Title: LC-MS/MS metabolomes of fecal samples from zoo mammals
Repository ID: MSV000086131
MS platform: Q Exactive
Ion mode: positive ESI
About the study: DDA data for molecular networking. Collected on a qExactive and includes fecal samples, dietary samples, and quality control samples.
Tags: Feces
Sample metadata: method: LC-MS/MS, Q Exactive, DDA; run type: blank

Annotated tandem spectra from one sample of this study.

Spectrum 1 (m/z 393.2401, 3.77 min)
(57.0703,282) (C4H9+)
(69.0699,64) (C5H9+)
(71.0856,231) (C5H11+)
(81.0699,80) (C6H9+)
(83.0853,53) (C6H11+)
(85.1012,77) (C6H13+)
(95.0853,180) (C7H11+)
(98.9842,84) (H4O4P+)
(109.1012,151) (C8H13+)
(155.0102,1000) (C3H8O5P+)
(207.0998,49)
(272.2472,44)
Best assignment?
The ion is C19H38O6P+. Class: Glycerophospholipids.
Possible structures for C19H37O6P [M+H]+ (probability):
CPA(16:0/0:0), CCCCCCCCCCCCCCCC(=O)OCC1COP(=O)(O)O1 (0.30)
not listed (0.70)

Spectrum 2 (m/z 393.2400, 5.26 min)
(57.0702,279) (C4H9+)
(71.0857,208) (C5H11+)
(81.0701,99) (C6H9+)
(83.0854,54) (C6H11+)
(85.1014,200) (C6H13+)
(95.0854,195) (C7H11+)
(98.9843,195) (H4O4P+)
(109.1012,64) (C8H13+)
(155.0103,1000) (C3H8O5P+)
Best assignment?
The ion is C19H38O6P+. Class: Glycerophospholipids.
Possible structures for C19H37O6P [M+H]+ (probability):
CPA(16:0/0:0), CCCCCCCCCCCCCCCC(=O)OCC1COP(=O)(O)O1 (0.30)
not listed (0.70)

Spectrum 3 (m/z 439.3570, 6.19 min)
(56.0105,49)
(79.0089,55)
(80.9476,73)
(81.0700,130) (C6H9+)
(95.0853,151) (C7H11+)
(101.1187,60)
(107.0857,89) (C8H11+)
(109.1011,247) (C8H13+)
(112.8647,66)
(119.0849,100) (C9H11+)
(121.1018,80) (C9H13+)
(133.1008,67) (C10H13+)
(135.1171,89) (C10H15+)
(189.1639,324) (C14H21+)
(191.1786,494) (C14H23+)
(201.1641,114) (C15H21+)
(203.1791,1000) (C15H23+)
(205.1949,128) (C15H25+)
(347.8581,99)
(365.8682,113)
(375.8526,125)
(393.8631,152)
Annotation?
The ion is C30H47O2+. Class: Prenol lipids.
Possible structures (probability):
Oleanolic acid, CC1(C)CCC2(C(=O)O)CCC3(C)C(=CCC4C5(C)CCC(O)C(C)(C)C5CCC43C)C2C1 as [M+H-H2O]+ (0.12)
Dulcioic acid, CC1C(C(=O)O)CCC2(C)CCC3(C)C(=CCC4C5(C)CCC(O)C(C)(C)C5CCC43C)C12 as [M+H-H2O]+ (0.07)
Oleanolic Acid (Caryophyllin), CC1(C)CC(C(=O)O)C2CCC3(C)C(=CCC4C5(C)CCC(O)C(C)(C)C5CCC43C)C2C1 as [M+H-H2O]+ (0.06)
Katonic acid, CC1(C(=O)O)CCC2(C)CCC3(C)C(=CCC4C5(C)CCC(O)C(C)(C)C5CCC43C)C2C1 as [M+H-H2O]+ (0.04)
CC1CCC2(C(=O)O)CCC3(C)C(=CCC4C5(C)CC=CC(C)(C)C5CCC43C)C2C1C as [M+H]+ (0.04)
not listed (0.67)

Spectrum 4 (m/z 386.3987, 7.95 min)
(60.0446,787) (C2H6NO+)
(81.0697,95) (C6H9+)
(83.0854,72) (C6H11+)
(95.0853,69) (C7H11+)
(97.1014,67) (C7H13+)
(100.0688,45)
(109.1011,50) (C8H13+)
(227.9705,56)
(300.2794,49)
(324.3253,109) (C21H42NO+ loss of C3H10O)
(338.3757,162)
(350.3770,64) (C24H48N+ loss of 2 H2O)
(357.2331,54)
(368.3881,1000) (C24H50NO+ loss of H2O)
(369.3931,72)
Identity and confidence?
C24H52NO2+; most likely C24H51NO2 as [M+H]+. No structure assigned.

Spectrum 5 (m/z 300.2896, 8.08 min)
(62.0603,1000) (C2H8NO+)
(95.0854,69) (C7H11+)
(235.8958,103)
(282.2781,40) (C18H36NO+ loss of H2O)
(283.2617,121)
(300.2896,69) (C18H38NO2+ precursor)
Identity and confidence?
Putatively Palmitoylethanolamide (C18H37NO2, [M+H]+): CCCCCCCCCCCCCCCC(=O)NCCO Chain isomers are possible. Compound class: Organic acids and derivatives / Carboximidic acids and derivatives.

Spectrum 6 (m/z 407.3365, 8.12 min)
(57.0702,312) (C4H9+)
(71.0856,283) (C5H11+)
(85.1013,192) (C6H13+)
(89.0597,1000)
(133.0859,314)
What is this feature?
[M+H]+ of C22H46O6. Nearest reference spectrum Laureth-5, CCCCCCCCCCCCOCCOCCOCCOCCOCCO; the fit is partial, so an isomer is as likely. The spectrum does not place double bonds or branches. Compound class: Organic oxygen compounds / Organooxygen compounds.

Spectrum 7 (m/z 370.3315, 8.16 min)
(70.0652,65) (C4H8N+)
(88.0757,522) (C4H10NO+)
(106.0862,1000) (C4H12NO2+)
(309.2783,168) (C20H37O2+ loss of C2H7NO)
(324.3260,332)
(325.3293,177)
(328.0806,69)
Annotation?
Tentative: FA 18:1 amide of diethanolamine (C22H43NO3, [M+H]+). Compound class: N-acyl amide.

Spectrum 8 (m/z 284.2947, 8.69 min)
(57.0701,52) (C4H9+)
(60.0446,133) (C2H6NO+)
(71.0856,100) (C5H11+)
(116.9717,32)
(172.1695,363) (C10H22NO+ loss of C8H16)
(217.7526,22)
(233.9001,112)
(238.8785,28)
(261.8961,26)
(284.2946,1000) (C18H38NO+ precursor)
Best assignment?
C18H38NO+; most likely C18H37NO as [M+H]+. No structure assigned. Class: Carboxylic acids and derivatives.

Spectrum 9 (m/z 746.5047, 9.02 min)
(55.0546,237) (C4H7+)
(67.0544,528) (C5H7+)
(69.0700,70) (C5H9+)
(71.0855,50) (C5H11+)
(74.0232,51)
(79.0539,58) (C6H7+)
(81.0698,203) (C6H9+)
(83.0855,74) (C6H11+)
(93.0699,94) (C7H9+)
(97.1011,497) (C7H13+)
(107.0856,113) (C8H11+)
(109.1011,1000) (C8H13+)
(117.8800,53)
(121.0969,48)
(125.0960,708) (C8H13O+)
(137.0964,67) (C9H13O+)
(153.0908,82) (C9H13O2+)
(155.1062,67) (C9H15O2+)
(171.0654,62) (C8H11O4+)
(171.1014,78) (C9H15O3+)
(173.1172,351) (C9H17O3+)
(189.1121,677) (C9H17O4+)
(219.7647,59)
(227.1278,895) (C12H19O4+)
(255.1579,72)
(383.2433,103) (C21H35O6+)
(399.2370,227) (C21H35O7+)
(544.3558,62)
(553.3404,68)
(662.2328,67)
Best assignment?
C39H72NO12+; most likely C39H68O12 as [M+NH4]+. No structure assigned.

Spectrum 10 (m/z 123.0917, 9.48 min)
(82.0525,158)
(83.0603,28) (C4H7N2+ loss of C3H4)
(123.0916,1000) (C7H11N2+ precursor)
Identity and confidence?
The ion is C7H11N2+.
Possible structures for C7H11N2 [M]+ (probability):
1-methyl-3-prop-2-enylimidazol-1-ium, C=CCn1cc[n+](C)c1 (0.16)
not listed (0.84)

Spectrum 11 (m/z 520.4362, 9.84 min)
(57.0702,193) (C4H9+)
(71.0857,63) (C5H11+)
(149.0598,48) (C9H9O2+)
(177.0545,1000) (C10H9O3+)
(223.0628,199)
(225.0414,199)
(299.0607,340)
What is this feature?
C32H58NO4+; most likely C32H54O4 as [M+NH4]+. No structure assigned.

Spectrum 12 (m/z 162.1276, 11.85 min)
(122.0963,1000) (C8H12N+ loss of C3H4)
(138.9925,150)
(162.1275,911) (C11H16N+ precursor)
Annotation?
The ion is C11H16N+.

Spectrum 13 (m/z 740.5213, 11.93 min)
(55.0546,84) (C4H7+)
(56.0707,54)
(56.9171,50)
(67.0545,706) (C5H7+)
(69.0701,98) (C5H9+)
(79.0544,61) (C6H7+)
(81.0699,1000) (C6H9+)
(83.0858,186) (C6H11+)
(93.0700,133) (C7H9+)
(95.0854,746) (C7H11+)
(107.0858,140) (C8H11+)
(108.8632,62)
(109.1012,479) (C8H13+)
(111.0799,80) (C7H11O+)
(121.1011,131) (C9H13+)
(123.1169,332) (C9H15+)
(133.1013,103) (C10H13+)
(135.1166,256) (C10H15+)
(137.1323,86) (C10H17+)
(161.1324,109) (C12H17+)
(163.1491,76)
(175.1488,95) (C13H19+)
(214.1259,64)
(215.1008,64)
(245.2265,91) (C18H29+)
(263.2367,144) (C18H31O+)
(289.8399,61)
(554.2523,66)
(599.5044,525) (C39H67O4+ loss of C2H8NO4P)
(671.7348,81)
Annotation?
Fragments are those of a phosphatidylethanolamine. Mass fits PE 36:4, C41H74NO8P, as [M+H]+. Sum composition; the individual chains are not resolved.
